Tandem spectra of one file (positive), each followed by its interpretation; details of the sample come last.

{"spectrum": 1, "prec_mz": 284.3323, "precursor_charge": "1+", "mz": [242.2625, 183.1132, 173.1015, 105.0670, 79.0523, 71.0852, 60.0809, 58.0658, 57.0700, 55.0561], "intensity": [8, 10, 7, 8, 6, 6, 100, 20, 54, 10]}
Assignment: Ion formula C19H42N+; adduct and structure open. Estimated probability 0.95. Retention 3.7 min.

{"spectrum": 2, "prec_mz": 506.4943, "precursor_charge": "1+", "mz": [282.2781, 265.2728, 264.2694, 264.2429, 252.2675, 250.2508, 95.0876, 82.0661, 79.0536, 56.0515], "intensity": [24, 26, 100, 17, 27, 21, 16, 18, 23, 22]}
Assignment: Cer 18:1;O2/15:0, C33H65NO3, [M+H-H2O]+; ceramide by its class-specific fragments. Retention 5.2 min.

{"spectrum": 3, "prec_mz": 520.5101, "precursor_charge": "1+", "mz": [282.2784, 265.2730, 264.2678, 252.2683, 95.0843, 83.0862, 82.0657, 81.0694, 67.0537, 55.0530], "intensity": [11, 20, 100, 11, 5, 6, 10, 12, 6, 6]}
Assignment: Lipid: Cer 18:1;O2/16:0 (C34H67NO3, [M+H-H2O]+). Retention 5.4 min.

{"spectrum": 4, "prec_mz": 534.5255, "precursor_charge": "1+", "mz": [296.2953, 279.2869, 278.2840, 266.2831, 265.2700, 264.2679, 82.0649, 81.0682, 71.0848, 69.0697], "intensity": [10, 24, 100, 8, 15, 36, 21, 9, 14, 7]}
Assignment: Main product ions: 296.2953 C19H38NO+, 278.2840 C19H36N+, 266.2831 C18H36N+, 264.2679 C18H34N+, 82.0649 C5H8N+, 71.0848 C5H11+. Level 3: Cer 35:1;O2 | C35H69NO3 | [M+H-H2O]+. Retention 5.7 min.

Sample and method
Study organism: Marine sponges, algae and tunicates
Study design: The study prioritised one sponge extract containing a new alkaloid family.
Material: marine sponge n-BuOH extract
Extract: n-BuOH partition of EtOH extract
Method: UPLC-QTOF MS/MS, Agilent 6545
Study: Marine Specimens Lab
Repository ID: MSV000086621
